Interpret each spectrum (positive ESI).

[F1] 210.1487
67.054;0.130[C5H7+ (C7H13NO2 lost)] 69.070;0.278[C5H9+ (C7H11NO2 lost)] 71.049;0.126[C4H7O+ (C8H13NO lost)] 81.070;0.463[C6H9+ (C6H11NO2 lost)] 85.065;0.128[C5H9O+ (C7H11NO lost)]
93.070;0.144[C7H9+ (C5H11NO2 lost)] 99.044;0.127[C5H7O2+ (C7H13N lost)] 107.085;0.357[C8H11+ (C4H9NO2 lost)] 109.065;0.264[C7H9O+ (C5H11NO lost)] 109.101;1.000[C8H13+ (C4H7NO2 lost)]
113.060;0.137[C6H9O2+ (C6H11N lost)] 123.117;0.447[C9H15+ (C3H5NO2 lost)] 127.075;0.216[C7H11O2+ (C5H9N lost)] 133.101;0.373[C10H13+ (C2H7NO2 lost)] 137.060;0.626[C8H9O2+ (C4H11N lost)]
151.112;0.896[C10H15O+ (C2H5NO lost)] 164.107;0.150[C10H14NO+ (C2H6O lost)] 169.122;0.365[C10H17O2+ (C2H3N lost)]
Call: Best ion formula, uncertain: C12H20NO2+. Confidence 0.69. It comes off at 236 s.

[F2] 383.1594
123.044;0.156[C7H7O2+] 130.065;0.182[C9H8N+] 137.060;0.701[C8H9O2+] 139.039;0.139[C7H7O3+] 144.081;1.000[C10H10N+]
151.039;0.092[C8H7O3+] 156.081;0.332[C11H10N+] 159.092;0.273[C10H11N2+] 173.107;0.417[C11H13N2+] 188.070;0.378[C11H10NO2+ (C10H13NO3 lost)]
203.118;0.537[C12H15N2O+ (C9H8O4 lost)] 205.097;0.099[C11H13N2O2+ (C10H10O3 lost)] 215.119;0.329[C13H15N2O+ (C8H8O4 lost)] 245.081;0.191[C14H13O4+ (C7H10N2O lost)] 246.084;0.348
247.088;0.065 324.122;0.065[C19H18NO4+ (C2H5NO lost)] 337.155;0.290[C20H21N2O3+ (CH2O2 lost)]
Call: Ion C21H23N2O5+, likely [M+H]+ of C21H22N2O5; structure open. Confidence 0.85. It comes off at 241 s.

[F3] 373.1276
57.034;0.178[C3H5O+] 95.013;0.189[C5H3O2+] 121.028;0.696[C7H5O2+] 137.023;0.626[C7H5O3+] 177.054;1.000[C10H9O3+ (C10H12O4 lost)]
179.070;0.710[C10H11O3+ (C10H10O4 lost)] 187.075;0.522[C12H11O2+ (C8H10O5 lost)] 201.091;0.133[C13H13O2+ (C7H8O5 lost)] 211.075;0.133[C14H11O2+ (C6H10O5 lost)] 219.101;0.237[C13H15O3+ (C7H6O4 lost)]
229.085;0.132[C14H13O3+ (C6H8O4 lost)] 253.086;0.123[C16H13O3+ (C4H8O4 lost)] 257.081;0.571[C15H13O4+ (C5H8O3 lost)] 281.081;0.159[C17H13O4+ (C3H8O3 lost)] 285.076;0.123[C16H13O5+ (C4H8O2 lost)]
299.091;0.547[C17H15O5+ (C3H6O2 lost)] 355.115;0.143 373.127;0.884[C20H21O7+ (precursor)]
Call: Best ion formula, uncertain: C20H21O7+. Confidence 0.70. It comes off at 242 s.

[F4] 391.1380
57.070;0.076[C4H9+] 65.039;0.041[C5H5+] 71.086;0.112[C5H11+] 121.028;1.000[C7H5O2+] 122.032;0.046
137.023;0.101[C7H5O3+] 137.060;0.032 149.023;0.702[C8H5O3+] 167.034;0.080[C8H7O4+] 177.054;0.216[C10H9O3+]
178.062;0.043 179.070;0.469[C10H11O3+] 187.075;0.079[C12H11O2+] 219.101;0.034 257.080;0.064[C15H13O4+ (C5H10O4 lost)]
299.091;0.081[C17H15O5+ (C3H8O3 lost)] 373.127;0.204[C20H21O7+ (H2O lost)] 374.130;0.032
Call: Ion C20H23O8+, likely [M+H]+ of C20H22O8; structure open. Confidence 0.95. It comes off at 243 s.

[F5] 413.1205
123.044;0.051[C7H7O2+] 125.060;0.071[C7H9O2+] 139.075;0.040[C8H11O2+] 161.021;0.394[C7H6NaO3+] 163.075;0.047[C10H11O2+]
167.070;0.036[C9H11O3+] 181.086;0.060[C10H13O3+] 192.101;0.043 203.031;0.142[C9H8NaO4+] 214.107;0.041
217.047;0.359[C10H10NaO4+ (C10H12O4 lost)] 218.055;0.579[C10H11NaO4+•] 219.062;0.164[C10H12NaO4+ (C10H10O4 lost)] 268.100;0.075 289.067;0.028[C13H14NaO6+ (C7H8O2 lost)]
351.120;0.029[C19H20NaO5+ (CH2O3 lost)] 357.094;0.130[C17H18NaO7+ (C3H4O lost)] 413.120;1.000[C20H22NaO8+ (precursor)]
Call: Composition C20H22NaO8+; not identified further. Confidence 0.92. It comes off at 244 s.

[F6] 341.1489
130.065;0.059[C9H8N+] 139.039;0.135[C7H7O3+] 144.081;1.000[C10H10N+ (C9H11NO4 lost)] 145.084;0.055 147.044;0.058[C9H7O2+ (C10H14N2O2 lost)]
156.081;0.251[C11H10N+ (C8H11NO4 lost)] 161.060;0.073[C10H9O2+ (C9H12N2O2 lost)] 171.044;0.052[C11H7O2+ (C8H14N2O2 lost)] 173.107;0.347[C11H13N2+ (C8H8O4 lost)] 186.091;0.052[C12H12NO+ (C7H9NO3 lost)]
189.055;0.632[C11H9O3+ (C8H12N2O lost)] 198.091;0.045[C13H12NO+ (C6H9NO3 lost)] 203.118;0.606[C12H15N2O+ (C7H6O3 lost)] 204.121;0.041 215.118;0.438[C13H15N2O+ (C6H6O3 lost)]
278.050;0.075 282.112;0.056[C17H16NO3+ (C2H5NO lost)] 319.077;0.040
Call: Ion C19H21N2O4+, likely [M+H]+ of C19H20N2O4; structure open. Likely class: Indoles and derivatives. Confidence 0.98. It comes off at 245 s.

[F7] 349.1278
69.033;0.027 123.044;0.069[C7H7O2+] 125.060;0.114[C7H9O2+] 137.060;0.042[C8H9O2+] 141.055;0.098[C7H9O3+]
165.055;1.000[C9H9O3+ (C9H12O4 lost)] 165.091;0.020 166.058;0.056
Call: Best ion formula, uncertain: C18H21O7+. Confidence 0.67. It comes off at 249 s.

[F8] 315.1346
86.096;0.050[C5H12N+] 102.091;0.041[C5H12NO+] 125.060;0.055[C7H9O2+ (C10H10N2O2 lost)] 137.060;0.101[C8H9O2+ (C9H10N2O2 lost)] 149.060;0.071[C9H9O2+ (C8H10N2O2 lost)]
151.039;0.037 163.039;0.041[C9H7O3+ (C8H12N2O lost)] 163.075;0.048[C10H11O2+ (C7H8N2O2 lost)] 227.118;0.414[C14H15N2O+ (C3H4O3 lost)] 240.089;0.138[C14H12N2O2+•]
241.134;0.055[C15H17N2O+ (C2H2O3 lost)] 255.113;1.000[C15H15N2O2+ (C2H4O2 lost)] 256.117;0.076 269.129;0.158[C16H17N2O2+ (CH2O2 lost)] 273.076;0.044
297.123;0.924[C17H17N2O3+ (H2O lost)] 298.127;0.089 315.132;0.140[C17H19N2O4+ (precursor)]
Call: Ion C17H19N2O4+, likely [M+H]+ of C17H18N2O4; structure open. Confidence 0.94. It comes off at 254 s.

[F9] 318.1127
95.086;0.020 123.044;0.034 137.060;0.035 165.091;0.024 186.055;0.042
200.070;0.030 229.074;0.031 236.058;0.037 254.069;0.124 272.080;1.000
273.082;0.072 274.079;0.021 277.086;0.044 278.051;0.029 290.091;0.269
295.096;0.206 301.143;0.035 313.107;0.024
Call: Unknown. It comes off at 260 s.

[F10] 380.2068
74.096;0.800 95.086;0.115[C7H11+] 119.086;0.126[C9H11+] 121.101;0.113[C9H13+] 123.044;0.295[C7H7O2+]
137.060;0.107[C8H9O2+] 163.075;0.116[C10H11O2+] 165.089;0.266 179.070;0.329[C10H11O3+] 181.086;0.118[C10H13O3+ (C10H17NO3 lost)]
183.102;0.673[C10H15O3+ (C10H15NO3 lost)] 195.100;0.111 197.081;0.229[C10H13O4+ (C10H17NO2 lost)] 198.112;1.000[C10H16NO3+ (C10H14O3 lost)] 220.097;0.195[C12H14NO3+ (C8H16O3 lost)]
301.143;0.107[C18H21O4+ (C2H9NO2 lost)] 321.123;0.129 343.191;0.138
Call: Composition C20H30NO6+; not identified further. Confidence 0.96. It comes off at 263 s.

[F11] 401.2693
81.070;0.899[C6H9+] 93.070;0.709[C7H9+] 95.085;0.990[C7H11+] 105.070;0.751[C8H9+] 107.086;0.991[C8H11+]
109.101;0.593[C8H13+] 119.085;0.526[C9H11+] 121.101;0.838[C9H13+] 133.101;0.600[C10H13+] 135.117;0.578[C10H15+]
145.101;0.697[C11H13+] 147.117;0.601[C11H15+] 159.117;0.597[C12H15+] 201.164;1.000 213.164;0.926[C16H21+ (C9H16O4 lost)]
365.248;0.515 383.258;0.665 401.274;0.843
Call: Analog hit: a known compound | COC(=O)C1(C)CCC2(C)CCC3(C)C(=C2C1)CC(=O)C1C2(C)CCC(O)C(C)(C)C2CCC13C | [M+H]+ | delta -84.0939 | -C6H12. So [M+H]+ of C25H36O4. The link is tentative. It comes off at 265 s.

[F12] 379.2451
119.088;0.015 147.117;0.012[C11H15+] 183.102;0.025[C10H15O3+ (C10H21NaO2 lost)] 185.042;0.059[C6H10NaO5+ (C14H26 lost)] 195.102;0.019[C11H15O3+ (C9H21NaO2 lost)]
198.112;0.032 203.143;0.011[C14H19O+ (C6H17NaO4 lost)] 217.120;0.026[C12H18NaO2+ (C8H18O3 lost)] 221.153;0.023[C14H21O2+ (C6H15NaO3 lost)] 229.159;0.016
240.967;0.014 301.143;0.015 333.028;0.039 343.190;0.018 349.235;0.085[C19H34NaO4+ (CH2O lost)]
361.235;0.139[C20H34NaO4+ (H2O lost)] 362.239;0.017 379.245;1.000[C20H36NaO5+ (precursor)]
Call: Ion C20H36NaO5+, likely [M+Na]+ of C20H36O5; structure open. Confidence 0.96. It comes off at 267 s.

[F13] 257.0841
109.065;0.053[C7H9O+ (C5H8O3S lost)] 151.112;0.467[C10H15O+ (C2H2O3S lost)] 152.115;0.021 211.078;1.000[C11H15O2S+ (CH2O2 lost)] 212.082;0.059
239.073;0.161[C12H15O3S+ (H2O lost)] 257.082;0.050[C12H17O4S+ (precursor)]
Call: Ion C12H17O4S+, likely [M+H]+ of C12H16O4S; structure open. Confidence 0.94. It comes off at 279 s.

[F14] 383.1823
81.070;0.016[C6H9+] 93.070;0.009 95.085;0.012[C7H11+] 109.101;0.012[C8H13+] 119.086;0.009
121.101;0.008 123.044;0.013[C7H7O2+] 163.036;0.120[C7H8NaO3+] 163.074;0.008 179.070;0.016[C10H11O3+]
243.135;0.271[C14H20NaO2+ (C7H8O3 lost)] 244.139;0.027 309.001;0.019 310.004;0.072 328.014;0.012
341.028;0.009 342.030;0.056 383.182;1.000[C21H28NaO5+ (precursor)]
Call: Ion C21H28NaO5+, likely [M+Na]+ of C21H28O5; structure open. Confidence 0.98. It comes off at 280 s.

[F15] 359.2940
81.070;0.420[C6H9+] 93.070;0.185[C7H9+] 95.085;0.427[C7H11+] 97.101;0.275[C7H13+] 107.085;0.378[C8H11+]
109.101;0.565[C8H13+] 121.101;0.437[C9H13+] 123.117;1.000[C9H15+] 135.117;0.512[C10H15+] 137.132;0.193[C10H17+]
149.132;0.174[C11H17+] 163.075;0.331[C10H11O2+ (C14H28 lost)] 167.107;0.369[C10H15O2+ (C14H24 lost)] 217.195;0.236[C16H25+ (C8H14O2 lost)] 231.211;0.222[C17H27+ (C7H12O2 lost)]
272.080;0.197 289.216;0.180[C19H29O2+ (C5H10 lost)] 359.294;0.453[C24H39O2+ (precursor)]
Call: Composition C24H39O2+; not identified further. Confidence 1.00. It comes off at 299 s.

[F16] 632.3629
100.112;0.007[C6H14N+] 184.073;0.016[C10H11NNaO+] 301.188;0.016 326.168;0.009[C13H25N3NaO5+] 347.194;0.012[C17H28N2NaO4+]
390.233;0.012 456.283;0.007[C24H39N3NaO4+ (C6H12N2O4 lost)] 515.315;0.009 544.346;0.007[C27H47N5NaO5+ (C3H4O3 lost)] 586.362;0.008
588.373;0.007[C29H51N5NaO6+ (CO2 lost)] 602.352;0.085[C29H49N5NaO7+ (CH2O lost)] 603.339;0.012 604.367;0.034[C29H51N5NaO7+ (CO lost)] 605.372;0.008
614.351;0.078[C30H49N5NaO7+ (H2O lost)] 615.355;0.019 632.361;1.000[C30H51N5NaO8+ (precursor)]
Call: Ion C30H51N5NaO8+, likely [M+Na]+ of C30H51N5O8; structure open. Likely class: Peptidomimetics. Confidence 0.95. It comes off at 316 s.

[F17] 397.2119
69.070;0.040[C5H9+] 81.070;0.046[C6H9+] 130.065;0.063[C9H8N+] 144.081;1.000[C10H10N+] 145.084;0.062
156.081;0.273[C11H10N+] 173.107;0.380[C11H13N2+] 186.091;0.064[C12H12NO+] 195.102;0.302[C11H15O3+] 198.091;0.037
203.118;0.743[C12H15N2O+ (C11H14O3 lost)] 204.121;0.054 215.118;0.541[C13H15N2O+ (C10H14O3 lost)] 216.121;0.043 252.183;0.052
253.195;0.052[C19H25+ (C4H4N2O4 lost)] 254.198;0.034 338.175;0.048[C21H24NO3+ (C2H5NO lost)]
Call: Ion C23H29N2O4+, likely [M+H]+ of C23H28N2O4; structure open. Likely class: Indoles and derivatives. Confidence 0.98. It comes off at 320 s.

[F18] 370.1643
81.070;0.039 95.085;0.051[C7H11+] 109.101;0.033 111.044;0.032 129.055;0.064[C6H9O3+]
141.091;0.050[C8H13O2+] 147.065;0.073[C6H11O4+] 160.075;0.034 163.037;0.064 176.071;0.032
184.076;0.101[C12H10NO+ (C9H14O4 lost)] 188.070;0.123[C11H10NO2+ (C10H14O3 lost)] 195.102;1.000[C11H15O3+ (C10H9NO2 lost)] 196.105;0.067 210.055;0.050[C13H8NO2+ (C8H16O3 lost)]
229.156;0.154 324.159;0.820[C20H22NO3+ (CH2O2 lost)] 325.162;0.112
Call: Ion C21H24NO5+, likely [M+H]+ of C21H23NO5; structure open. Confidence 0.94. It comes off at 321 s.

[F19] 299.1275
57.070;0.034[C4H9+] 69.070;0.031[C5H9+] 71.086;0.027[C5H11+] 81.070;0.047[C6H9+] 83.085;0.029[C6H11+]
95.086;0.062[C7H11+] 97.101;0.028[C7H13+] 107.049;0.035[C7H7O+ (C11H12O3 lost)] 109.101;0.031[C8H13+ (C10H6O4 lost)] 121.028;0.336[C7H5O2+ (C11H14O2 lost)]
169.122;0.028 215.070;0.055[C13H11O3+ (C5H8O lost)] 229.122;0.053[C15H17O2+ (C3H2O2 lost)] 259.060;0.061 271.133;0.472[C17H19O3+ (CO lost)]
272.136;0.046 280.263;0.058 299.128;1.000[C18H19O4+ (precursor)]
Call: Composition C18H19O4+; not identified further. Confidence 0.98. It comes off at 322 s.

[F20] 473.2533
121.101;0.054[C9H13+] 157.101;0.049[C12H13+] 161.096;0.083[C11H13O+] 179.106;0.278[C11H15O2+] 183.102;0.065[C10H15O3+]
195.101;0.322[C11H15O3+] 223.096;0.176[C12H15O4+] 253.195;0.150[C19H25+] 259.169;0.162[C17H23O2+] 271.206;0.228[C19H27O+]
277.180;1.000[C17H25O3+ (C10H12O4 lost)] 278.183;0.097 316.670;0.071 319.190;0.722[C19H27O4+ (C8H10O3 lost)] 320.193;0.080
337.201;0.126[C19H29O5+ (C8H8O2 lost)] 395.294;0.129 455.242;0.181[C27H35O6+ (H2O lost)]
Call: Composition C27H37O7+; not identified further. Confidence 0.97. It comes off at 332 s.

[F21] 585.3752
127.000;0.023[C3H4NaO4+] 481.365;0.031[C30H50NaO3+ (C3H4O4 lost)] 499.375;0.134[C30H52NaO4+ (C3H2O3 lost)] 500.377;0.023 541.386;0.462[C32H54NaO5+ (CO2 lost)]
542.389;0.082 585.375;1.000[C33H54NaO7+ (precursor)]
Call: Ion C33H54NaO7+, likely [M+Na]+ of C33H54O7; structure open. Confidence 0.97. It comes off at 366 s.

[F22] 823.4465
71.049;0.509[C4H7O+] 85.028;1.000[C4H5O2+] 95.049;0.202[C6H7O+] 103.039;0.152[C4H7O3+] 109.028;0.221[C6H5O2+]
109.101;0.117[C8H13+] 111.044;0.152[C6H7O2+] 111.080;0.116[C7H11O+] 127.039;0.385[C6H7O3+] 129.055;0.362[C6H9O3+]
147.117;0.132[C11H15+] 157.101;0.284[C12H13+] 159.117;0.114[C12H15+] 169.049;0.136[C8H9O4+] 187.060;0.211[C8H11O5+]
205.071;0.290[C8H13O6+] 253.195;0.725[C19H25+] 745.415;0.288[C41H61O12+ (C2H6O3 lost)]
Call: Ion C43H67O15+, likely [M+H]+ of C43H66O15; structure open. Likely class: Steroids and steroid derivatives. Confidence 0.96. It comes off at 370 s.

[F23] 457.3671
71.049;0.151[C4H7O+] 95.085;0.161[C7H11+] 107.086;0.162[C8H11+] 109.101;0.197[C8H13+] 119.085;1.000[C9H11+]
121.101;0.224[C9H13+] 123.117;0.131[C9H15+] 127.112;0.296[C8H15O+] 133.101;0.117[C10H13+] 135.117;0.122[C10H15+]
159.117;0.131[C12H15+] 187.148;0.103[C14H19+] 227.179;0.110[C17H23+] 245.190;0.468[C17H25O+] 257.190;0.423[C18H25O+]
421.346;0.148[C30H45O+ (2 H2O lost)] 439.357;0.274[C30H47O2+ (H2O lost)] 457.368;0.156[C30H49O3+ (precursor)]
Call: Ion C30H49O3+, likely [M+H]+ of C30H48O3; structure open. Confidence 0.83. It comes off at 381 s.

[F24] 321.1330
121.101;0.037 123.044;0.038 127.039;0.779[C6H7O3+ (C11H14O3 lost)] 139.039;0.074[C7H7O3+ (C10H14O3 lost)] 145.101;0.026
163.112;0.102[C11H15O+ (C6H6O5 lost)] 175.075;0.037 179.143;0.042 181.122;0.042[C11H17O2+ (C6H4O4 lost)] 183.102;1.000[C10H15O3+ (C7H6O3 lost)]
184.105;0.054 195.102;0.354[C11H15O3+ (C6H6O3 lost)] 223.132;0.118[C13H19O3+ (C4H2O3 lost)] 257.080;0.041[C15H13O4+ (C2H8O2 lost)] 267.139;0.032
285.148;0.049 303.159;0.049 321.133;0.128[C17H21O6+ (precursor)]
Call: Ion C17H21O6+, likely [M+H]+ of C17H20O6; structure open. Confidence 0.99. It comes off at 387 s.

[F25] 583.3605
127.000;0.027[C3H4NaO4+] 479.350;0.027[C30H48NaO3+ (C3H4O4 lost)] 497.360;0.143[C30H50NaO4+ (C3H2O3 lost)] 498.359;0.017 539.371;0.484[C32H52NaO5+ (CO2 lost)]
540.374;0.080 583.360;1.000[C33H52NaO7+ (precursor)]
Call: Ion C33H52NaO7+, likely [M+Na]+ of C33H52O7; structure open. Confidence 0.93. It comes off at 388 s.

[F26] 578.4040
69.070;0.112[C5H9+] 71.049;0.115[C4H7O+] 81.070;0.129[C6H9+] 83.085;0.107[C6H11+] 95.085;0.219[C7H11+]
107.085;0.123[C8H11+] 109.101;0.210[C8H13+] 121.101;0.249[C9H13+] 123.117;0.151[C9H15+] 127.112;0.528[C8H15O+]
135.117;0.134[C10H15+] 177.164;0.174[C13H21+] 231.174;0.136[C16H23O+] 245.190;0.759[C17H25O+] 257.190;0.563[C18H25O+]
421.345;0.120[C30H45O+ (C3H11NO6 lost)] 439.356;1.000[C30H47O2+ (C3H9NO5 lost)] 440.360;0.170
Call: Composition C33H56NO7+; not identified further. Confidence 0.98. It comes off at 388 s.

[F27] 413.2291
81.070;0.013 95.086;0.014 109.101;0.014 119.085;0.013 121.101;0.013
163.036;0.108[C7H8NaO3+] 170.118;0.022 182.117;0.073 213.164;0.017 214.107;0.117
215.111;0.018 253.195;0.032[C19H25+ (C4H9NaO5 lost)] 271.205;0.036[C19H27O+ (C4H7NaO4 lost)] 273.182;0.514[C16H26NaO2+ (C7H8O3 lost)] 274.186;0.053
394.274;0.027 395.286;0.014 413.229;1.000[C23H34NaO5+ (precursor)]
Call: Ion C23H34NaO5+, likely [M+Na]+ of C23H34O5; structure open. Confidence 0.92. It comes off at 394 s.
Possible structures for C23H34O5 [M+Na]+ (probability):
  Tricycloalternarene D, CC(=O)COC(C)CCCC(C)C1=CCC2(C)OC3=C(CC12)C(=O)C(O)CC3 42%
  CC(=O)OCC(C)CCCC(C)C1=CCC2(C)OC3=C(CC12)C(=O)C(O)CC3 10%
  not listed 48%

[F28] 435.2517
83.013;0.203[C4H3O2+] 95.085;0.332[C7H11+] 111.080;0.225[C7H11O+] 119.085;0.542[C9H11+] 121.101;0.227[C9H13+]
123.080;0.343[C8H11O+] 137.096;0.434[C9H13O+] 143.086;0.232[C11H11+] 145.065;0.502[C10H9O+] 145.101;0.197[C11H13+]
149.096;0.208[C10H13O+] 159.117;0.228[C12H15+] 171.081;0.244[C12H11O+] 175.112;0.239[C12H15O+] 339.159;1.000[C21H23O4+ (C7H12 lost)]
363.195;0.294[C24H27O3+ (C4H8O lost)] 417.242;0.268[C28H33O3+ (H2O lost)] 435.252;0.717[C28H35O4+ (precursor)]
Call: Composition C28H35O4+; not identified further. Confidence 0.97. It comes off at 418 s.

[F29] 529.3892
81.070;0.753[C6H9+] 89.060;0.583 93.070;0.545[C7H9+] 95.086;0.930[C7H11+] 107.086;0.806[C8H11+]
109.101;0.925[C8H13+] 119.086;0.352[C9H11+] 121.065;0.283 121.101;0.764[C9H13+] 123.117;0.605[C9H15+]
133.086;0.389 133.101;0.356[C10H13+] 135.117;1.000[C10H15+] 147.117;0.401[C11H15+] 149.132;0.520[C11H17+]
163.148;0.283[C12H19+] 175.148;0.304[C13H19+] 511.378;0.729[C33H51O4+ (H2O lost)]
Call: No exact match. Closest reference: Dipterocarpol, CC(C)=CCCC(C)(O)C1CCC2(C)C1CCC1C3(C)CCC(=O)C(C)(C)C3CCC12C ([M+H]+ 443.3884), shifted by +86.0004 (+C3H2O3). Ion C33H53O5+, neutral C33H52O5. Most simply a malonyl group added, position undetermined. The formula is firmer than the structure. It comes off at 431 s.

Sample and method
Source: Alternaria
Acquired on: Q Exactive
Sample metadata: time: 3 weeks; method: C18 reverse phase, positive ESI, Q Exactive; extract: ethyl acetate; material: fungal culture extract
Project: Chemical and Genetic Fungal Diversity
Accession: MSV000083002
